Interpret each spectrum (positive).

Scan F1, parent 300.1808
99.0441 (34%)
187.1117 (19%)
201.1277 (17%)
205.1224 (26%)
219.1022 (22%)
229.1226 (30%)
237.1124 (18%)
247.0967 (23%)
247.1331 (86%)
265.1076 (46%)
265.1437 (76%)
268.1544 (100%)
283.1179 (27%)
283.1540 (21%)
The ion is C15H26NO5+. Estimated probability 1.00. Elutes at 267 s.
Peak assignments: 283.1540 C15H23O5+ (NH3 lost); 268.1544 C14H22NO4+ (CH4O lost); 265.1437 C15H21O4+ (H2O + NH3 lost); 247.1331 C15H19O3+ (2 H2O + NH3 lost); 237.1124 C13H17O4+ (C2H9NO lost); 229.1226 C15H17O2+ (H9NO3 lost); 219.1022 C13H15O3+ (C2H11NO2 lost); 205.1224 C13H17O2+ (C2H9NO3 lost); 201.1277 C14H17O+ (CH9NO4 lost); 187.1117 C13H15O+; 99.0441 C5H7O2+

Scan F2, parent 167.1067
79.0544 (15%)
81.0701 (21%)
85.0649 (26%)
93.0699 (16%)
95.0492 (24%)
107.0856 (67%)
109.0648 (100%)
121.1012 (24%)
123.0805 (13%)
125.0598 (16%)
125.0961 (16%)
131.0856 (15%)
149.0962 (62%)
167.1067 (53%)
The ion is C10H15O2+. Estimated probability 1.00. Elutes at 267 s.
Peak assignments: 167.1067 precursor; 149.0962 C10H13O+ (H2O lost); 131.0856 C10H11+ (2 H2O lost); 125.0961 C8H13O+ (C2H2O lost); 125.0598 C7H9O2+ (C3H6 lost); 109.0648 C7H9O+ (C3H6O lost); 107.0856 C8H11+ (C2H4O2 lost); 95.0492 C6H7O+ (C4H8O lost); 93.0699 C7H9+ (C3H6O2 lost); 85.0649 C5H9O+ (C5H6O lost); 81.0701 C6H9+ (C4H6O2 lost); 79.0544 C6H7+ (C4H8O2 lost)

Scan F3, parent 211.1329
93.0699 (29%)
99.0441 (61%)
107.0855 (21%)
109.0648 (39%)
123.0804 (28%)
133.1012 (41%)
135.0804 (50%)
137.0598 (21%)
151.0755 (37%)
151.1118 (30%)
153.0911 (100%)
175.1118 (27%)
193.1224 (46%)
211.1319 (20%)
C12H19O3+; most likely C12H18O3 as [M+H]+. No structure assigned. Estimated probability 0.91. Elutes at 267 s.
Peak assignments: 211.1319 precursor; 193.1224 C12H17O2+ (H2O lost); 175.1118 C12H15O+ (2 H2O lost); 153.0911 C9H13O2+ (C3H6O lost); 151.1118 C10H15O+ (C2H4O2 lost); 151.0755 C9H11O2+ (C3H8O lost); 137.0598 C8H9O2+ (C4H10O lost); 135.0804 C9H11O+ (C3H8O2 lost); 133.1012 C10H13+ (C2H6O3 lost); 109.0648 C7H9O+; 107.0855 C8H11+; 99.0441 C5H7O2+; 93.0699 C7H9+

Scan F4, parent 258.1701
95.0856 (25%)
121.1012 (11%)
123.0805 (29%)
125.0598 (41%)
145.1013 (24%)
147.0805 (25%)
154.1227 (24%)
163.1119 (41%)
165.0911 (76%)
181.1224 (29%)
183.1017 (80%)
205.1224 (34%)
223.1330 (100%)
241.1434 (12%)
The ion is C13H24NO4+. Estimated probability 1.00. Elutes at 268 s.
Peak assignments: 241.1434 C13H21O4+ (NH3 lost); 223.1330 C13H19O3+ (H2O + NH3 lost); 205.1224 C13H17O2+ (2 H2O + NH3 lost); 183.1017 C10H15O3+ (C3H9NO lost); 181.1224 C11H17O2+ (C2H7NO2 lost); 165.0911 C10H13O2+ (C3H11NO2 lost); 163.1119 C11H15O+ (C2H9NO3 lost); 154.1227 C9H16NO+; 147.0805 C10H11O+; 145.1013 C11H13+; 125.0598 C7H9O2+; 95.0856 C7H11+

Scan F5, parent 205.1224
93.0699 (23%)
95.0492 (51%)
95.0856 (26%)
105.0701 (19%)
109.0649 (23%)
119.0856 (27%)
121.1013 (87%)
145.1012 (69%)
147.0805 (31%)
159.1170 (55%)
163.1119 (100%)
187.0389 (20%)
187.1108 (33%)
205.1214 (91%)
The ion is C13H17O2+. Estimated probability 1.00. Elutes at 269 s.
Peak assignments: 205.1214 precursor; 163.1119 C11H15O+ (C2H2O lost); 159.1170 C12H15+ (CH2O2 lost); 147.0805 C10H11O+ (C3H6O lost); 145.1012 C11H13+ (C2H4O2 lost); 119.0856 C9H11+ (C4H6O2 lost); 109.0649 C7H9O+ (C6H8O lost); 105.0701 C8H9+; 95.0856 C7H11+; 95.0492 C6H7O+; 93.0699 C7H9+

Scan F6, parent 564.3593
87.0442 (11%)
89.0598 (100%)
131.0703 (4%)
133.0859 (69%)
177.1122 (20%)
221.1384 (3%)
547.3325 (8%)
[M+NH4]+ of dodecaethylene glycol (C24H50O13); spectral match. O(CCO)CCOCCOCCOCCOCCOCCOCCOCCOCCOCCOCCO. Elutes at 269 s.
Peak assignments: 547.3325 C24H51O13+ (NH3 lost); 221.1384 C10H21O5+ from *CCOCCOCCOCCOCCO; 177.1122 C8H17O4+ from *CCOCCOCCOCCO; 133.0859 C6H13O3+ from *CCOCCOCCO; 131.0703 C6H11O3+; 89.0598 C4H9O2+ from *CCOCCO; 87.0442 C4H7O2+

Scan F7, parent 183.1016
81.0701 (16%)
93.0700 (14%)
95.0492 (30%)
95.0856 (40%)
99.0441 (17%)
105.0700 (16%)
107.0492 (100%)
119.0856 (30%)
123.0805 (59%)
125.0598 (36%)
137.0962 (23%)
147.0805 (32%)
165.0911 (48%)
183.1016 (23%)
The ion is C10H15O3+. Estimated probability 1.00. Elutes at 270 s.
Peak assignments: 183.1016 precursor; 165.0911 C10H13O2+ (H2O lost); 147.0805 C10H11O+ (2 H2O lost); 137.0962 C9H13O+ (CH2O2 lost); 125.0598 C7H9O2+ (C3H6O lost); 119.0856 C9H11+ (CH2O2 + H2O lost); 107.0492 C7H7O+ (C3H8O2 lost); 105.0700 C8H9+ (C2H6O3 lost); 99.0441 C5H7O2+ (C5H8O lost); 95.0856 C7H11+ (C3H4O3 lost); 95.0492 C6H7O+ (C4H8O2 lost); 93.0700 C7H9+ (C3H6O3 lost); 81.0701 C6H9+

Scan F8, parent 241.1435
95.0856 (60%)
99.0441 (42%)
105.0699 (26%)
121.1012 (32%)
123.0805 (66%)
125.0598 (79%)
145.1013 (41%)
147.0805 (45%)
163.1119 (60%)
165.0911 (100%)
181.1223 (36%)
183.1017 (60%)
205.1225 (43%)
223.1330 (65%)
C13H21O4+; most likely C13H20O4 as [M+H]+. No structure assigned. Estimated probability 0.90. Elutes at 270 s.
Ranked candidates for C13H20O4 [M+H]+: CC(=O)CC1CCC2OC3CC2(COC3C)O1 0.14; other 0.86
Peak assignments: 223.1330 C13H19O3+ (H2O lost); 205.1225 C13H17O2+ (2 H2O lost); 183.1017 C10H15O3+ (C3H6O lost); 181.1223 C11H17O2+ (C2H4O2 lost); 165.0911 C10H13O2+ (C3H8O2 lost); 163.1119 C11H15O+ (C2H6O3 lost); 147.0805 C10H11O+ (C3H10O3 lost); 145.1013 C11H13+ (C2H8O4 lost); 125.0598 C7H9O2+; 105.0699 C8H9+; 99.0441 C5H7O2+; 95.0856 C7H11+

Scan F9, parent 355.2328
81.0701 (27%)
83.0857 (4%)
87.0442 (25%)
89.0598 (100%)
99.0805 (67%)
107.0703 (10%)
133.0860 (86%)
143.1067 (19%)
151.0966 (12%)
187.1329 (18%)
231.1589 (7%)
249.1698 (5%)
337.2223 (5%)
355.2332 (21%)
C16H35O8+; most likely C16H34O8 as [M+H]+. No structure assigned. Estimated probability 0.99. Elutes at 272 s.
Ranked candidates for C16H34O8 [M+H]+: CCC(CO)(COCCOCCO)COCCOCCOCCO (in silico) 0.15; other 0.85
Peak assignments: 355.2332 precursor; 337.2223 C16H33O7+ (H2O lost); 249.1698 C12H25O5+; 187.1329 C10H19O3+; 151.0966 C6H15O4+; 143.1067 C8H15O2+; 133.0860 C6H13O3+; 107.0703 C4H11O3+; 99.0805 C6H11O+; 89.0598 C4H9O2+; 87.0442 C4H7O2+; 83.0857 C6H11+; 81.0701 C6H9+

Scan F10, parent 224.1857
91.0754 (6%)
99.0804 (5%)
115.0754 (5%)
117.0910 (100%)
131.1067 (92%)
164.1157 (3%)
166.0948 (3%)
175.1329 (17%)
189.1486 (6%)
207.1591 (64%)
C10H26NO4+; most likely C10H22O4 as [M+NH4]+. No structure assigned. Estimated probability 0.98. Elutes at 272 s.
Ranked candidates for C10H22O4 [M+NH4]+: COCC(C)OCC(C)OCC(C)O 0.08; 3-[3-(3-methoxypropoxy)propoxy]propan-1-ol, COCCCOCCCOCCCO 0.07; 1-[1-(2-methoxypropoxy)propan-2-yloxy]propan-2-ol, COC(C)COCC(C)OCC(C)O 0.07; 1-[2-(2-methoxypropoxy)propoxy]propan-2-ol, COC(C)COC(C)COCC(C)O 0.03; other 0.75
Peak assignments: 207.1591 C10H23O4+ (NH3 lost); 189.1486 C10H21O3+ (H2O + NH3 lost); 175.1329 C9H19O3+ (CH7NO lost); 131.1067 C7H15O2+ (C3H11NO2 lost); 117.0910 C6H13O2+; 115.0754 C6H11O2+; 99.0804 C6H11O+; 91.0754 C4H11O2+

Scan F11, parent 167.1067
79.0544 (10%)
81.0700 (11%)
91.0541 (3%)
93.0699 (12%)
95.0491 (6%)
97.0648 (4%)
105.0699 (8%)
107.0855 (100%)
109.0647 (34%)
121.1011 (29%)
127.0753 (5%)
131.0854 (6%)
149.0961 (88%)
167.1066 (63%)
The ion is C10H15O2+. May be an in-source fragment. Estimated probability 1.00. Elutes at 273 s.
Peak assignments: 167.1066 precursor; 149.0961 C10H13O+ (H2O lost); 131.0854 C10H11+ (2 H2O lost); 127.0753 C7H11O2+ (C3H4 lost); 109.0647 C7H9O+ (C3H6O lost); 107.0855 C8H11+ (C2H4O2 lost); 105.0699 C8H9+ (C2H6O2 lost); 97.0648 C6H9O+ (C4H6O lost); 95.0491 C6H7O+ (C4H8O lost); 93.0699 C7H9+ (C3H6O2 lost); 81.0700 C6H9+ (C4H6O2 lost); 79.0544 C6H7+ (C4H8O2 lost)

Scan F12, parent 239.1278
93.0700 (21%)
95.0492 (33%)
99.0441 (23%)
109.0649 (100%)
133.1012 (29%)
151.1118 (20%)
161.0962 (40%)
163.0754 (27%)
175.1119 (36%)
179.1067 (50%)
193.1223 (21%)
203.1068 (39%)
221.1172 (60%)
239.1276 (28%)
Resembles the [M+H-H2O]+ spectrum of artemisinin (CC1CCC2C(C)C(=O)OC3OC4(C)CCC1C32OO4, m/z 265.1434); the precursor differs by -C2H2. Ion formula C13H19O4+. Treat the relationship as a lead only. Elutes at 274 s.
Peak assignments: 239.1276 precursor; 221.1172 C13H17O3+ (H2O lost); 203.1068 C13H15O2+ (2 H2O lost); 193.1223 C12H17O2+ (CH2O2 lost); 179.1067 C11H15O2+ (C2H4O2 lost); 175.1119 C12H15O+ (CH2O2 + H2O lost); 163.0754 C10H11O2+ (C3H8O2 lost); 161.0962 C11H13O+ (C2H6O3 lost); 151.1118 C10H15O+ (C3H4O3 lost); 133.1012 C10H13+; 109.0649 C7H9O+; 99.0441 C5H7O2+; 95.0492 C6H7O+; 93.0700 C7H9+

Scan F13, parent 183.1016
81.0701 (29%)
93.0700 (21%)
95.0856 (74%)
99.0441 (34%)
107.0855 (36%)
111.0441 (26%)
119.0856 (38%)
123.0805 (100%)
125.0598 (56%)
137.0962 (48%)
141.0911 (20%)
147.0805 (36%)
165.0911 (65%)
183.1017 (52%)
The ion is C10H15O3+. Estimated probability 1.00. Elutes at 276 s.
Peak assignments: 183.1017 precursor; 165.0911 C10H13O2+ (H2O lost); 147.0805 C10H11O+ (2 H2O lost); 141.0911 C8H13O2+ (C2H2O lost); 137.0962 C9H13O+ (CH2O2 lost); 125.0598 C7H9O2+ (C3H6O lost); 119.0856 C9H11+ (CH2O2 + H2O lost); 111.0441 C6H7O2+ (C4H8O lost); 107.0855 C8H11+ (C2H4O3 lost); 99.0441 C5H7O2+ (C5H8O lost); 95.0856 C7H11+ (C3H4O3 lost); 93.0700 C7H9+ (C3H6O3 lost); 81.0701 C6H9+

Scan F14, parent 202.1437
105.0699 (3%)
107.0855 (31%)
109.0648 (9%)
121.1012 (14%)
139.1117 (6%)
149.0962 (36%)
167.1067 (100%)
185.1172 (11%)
C10H20NO3+; most likely C10H16O3 as [M+NH4]+. No structure assigned. Estimated probability 0.99. Elutes at 278 s.
Ranked candidates for C10H16O3 [M+NH4]+: CC(=O)CCCCC1CCC(=O)O1 (in silico) 0.17; CC(=O)CCC1CC(=O)OC1(C)C 0.03; 6,6-dimethyl-5-(2-oxopropyl)oxan-2-one, CC(=O)CC1CCC(=O)OC1(C)C 0.03; other 0.77
Peak assignments: 185.1172 C10H17O3+ (NH3 lost); 167.1067 C10H15O2+ (H2O + NH3 lost); 149.0962 C10H13O+ (2 H2O + NH3 lost); 139.1117 C9H15O+ (CH5NO2 lost); 109.0648 C7H9O+ (C3H11NO2 lost); 107.0855 C8H11+ (C2H9NO3 lost)

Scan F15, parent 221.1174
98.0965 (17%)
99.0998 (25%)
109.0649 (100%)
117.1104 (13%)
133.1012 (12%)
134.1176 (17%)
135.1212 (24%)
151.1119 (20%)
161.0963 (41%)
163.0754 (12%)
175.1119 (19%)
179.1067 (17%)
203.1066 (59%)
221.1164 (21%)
The ion is C13H17O3+. Estimated probability 1.00. Elutes at 278 s.
Peak assignments: 221.1164 precursor; 203.1066 C13H15O2+ (H2O lost); 179.1067 C11H15O2+ (C2H2O lost); 175.1119 C12H15O+ (CH2O2 lost); 163.0754 C10H11O2+ (C3H6O lost); 161.0963 C11H13O+ (C2H4O2 lost); 151.1119 C10H15O+ (C3H2O2 lost); 133.1012 C10H13+ (C3H4O3 lost); 109.0649 C7H9O+

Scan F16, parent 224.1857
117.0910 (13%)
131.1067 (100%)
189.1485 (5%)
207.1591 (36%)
C10H26NO4+; most likely C10H22O4 as [M+NH4]+. No structure assigned. Estimated probability 0.99. Elutes at 279 s.
Ranked candidates for C10H22O4 [M+NH4]+: COCC(C)OCC(C)OCC(C)O 0.08; 3-[3-(3-methoxypropoxy)propoxy]propan-1-ol, COCCCOCCCOCCCO 0.07; 1-[1-(2-methoxypropoxy)propan-2-yloxy]propan-2-ol, COC(C)COCC(C)OCC(C)O 0.07; 1-[2-(2-methoxypropoxy)propoxy]propan-2-ol, COC(C)COC(C)COCC(C)O 0.03; other 0.75
Peak assignments: 207.1591 C10H23O4+ (NH3 lost); 189.1485 C10H21O3+ (H2O + NH3 lost); 131.1067 C7H15O2+ (C3H11NO2 lost); 117.0910 C6H13O2+

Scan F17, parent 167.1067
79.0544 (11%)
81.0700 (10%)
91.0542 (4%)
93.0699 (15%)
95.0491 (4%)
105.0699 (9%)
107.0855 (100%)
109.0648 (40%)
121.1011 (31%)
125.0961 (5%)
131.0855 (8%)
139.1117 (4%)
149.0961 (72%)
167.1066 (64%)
The ion is C10H15O2+. May be an in-source fragment. Estimated probability 1.00. Elutes at 279 s.
Peak assignments: 167.1066 precursor; 149.0961 C10H13O+ (H2O lost); 131.0855 C10H11+ (2 H2O lost); 125.0961 C8H13O+ (C2H2O lost); 109.0648 C7H9O+ (C3H6O lost); 107.0855 C8H11+ (C2H4O2 lost); 105.0699 C8H9+ (C2H6O2 lost); 95.0491 C6H7O+ (C4H8O lost); 93.0699 C7H9+ (C3H6O2 lost); 81.0700 C6H9+ (C4H6O2 lost); 79.0544 C6H7+ (C4H8O2 lost)

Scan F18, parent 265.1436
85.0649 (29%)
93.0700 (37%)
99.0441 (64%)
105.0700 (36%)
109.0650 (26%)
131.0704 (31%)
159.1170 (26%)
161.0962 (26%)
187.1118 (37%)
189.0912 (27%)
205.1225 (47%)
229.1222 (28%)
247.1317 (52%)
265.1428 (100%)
The ion is C15H21O4+. Estimated probability 1.00. Elutes at 279 s.
Ranked candidates: artemisinin, CC1CCC2C(C)C(=O)OC3OC4(C)CCC1C32OO4 as [M+H-H2O]+ 0.14; 3-Deoxy-11,13-dihydroisosecotanapartholide, CC(=O)CCC1C(C)C(=O)OC1C1=C(C)CCC1=O as [M+H]+ 0.03; other 0.83
Peak assignments: 265.1428 precursor; 229.1222 C15H17O2+ (2 H2O lost); 205.1225 C13H17O2+ (C2H4O2 lost); 189.0912 C12H13O2+ (C3H8O2 lost); 187.1118 C13H15O+ (C2H6O3 lost); 161.0962 C11H13O+; 159.1170 C12H15+; 131.0704 C6H11O3+; 109.0650 C7H9O+; 105.0700 C8H9+; 99.0441 C5H7O2+; 93.0700 C7H9+; 85.0649 C5H9O+

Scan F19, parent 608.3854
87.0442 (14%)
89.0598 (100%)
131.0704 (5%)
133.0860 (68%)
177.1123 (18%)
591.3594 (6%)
Level 3: C26H54O14 | [M+NH4]+ | HO-PEG13-OH or isomer | OCCOCCOCCOCCOCCOCCOCCOCCOCCOCCOCCOCCOCCO. Elutes at 280 s.
Peak assignments: 177.1123 C8H17O4+; 133.0860 C6H13O3+; 89.0598 C4H9O2+; 87.0442 C4H7O2+

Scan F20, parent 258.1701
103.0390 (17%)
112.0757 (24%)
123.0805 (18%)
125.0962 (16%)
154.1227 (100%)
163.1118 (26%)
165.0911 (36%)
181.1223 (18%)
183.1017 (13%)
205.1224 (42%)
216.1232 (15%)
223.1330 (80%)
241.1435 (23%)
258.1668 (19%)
The ion is C13H24NO4+. Estimated probability 1.00. Elutes at 280 s.
Peak assignments: 241.1435 C13H21O4+ (NH3 lost); 223.1330 C13H19O3+ (H2O + NH3 lost); 216.1232 C10H18NO4+ (C3H6 lost); 205.1224 C13H17O2+ (2 H2O + NH3 lost); 183.1017 C10H15O3+ (C3H9NO lost); 181.1223 C11H17O2+ (C2H7NO2 lost); 165.0911 C10H13O2+ (C3H11NO2 lost); 163.1118 C11H15O+ (C2H9NO3 lost); 154.1227 C9H16NO+; 125.0962 C8H13O+; 103.0390 C4H7O3+

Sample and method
Source given for the study: environmental samples
Acquired on: Q Exactive
Preparation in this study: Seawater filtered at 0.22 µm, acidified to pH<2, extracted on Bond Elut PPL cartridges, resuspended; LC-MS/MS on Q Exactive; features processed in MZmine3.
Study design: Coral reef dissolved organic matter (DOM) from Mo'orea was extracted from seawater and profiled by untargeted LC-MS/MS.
Material: seawater DOM (PPL extract)
Setting: coral reef, Mo'orea
Method: Q Exactive LC-MS/MS, PPL extract
Data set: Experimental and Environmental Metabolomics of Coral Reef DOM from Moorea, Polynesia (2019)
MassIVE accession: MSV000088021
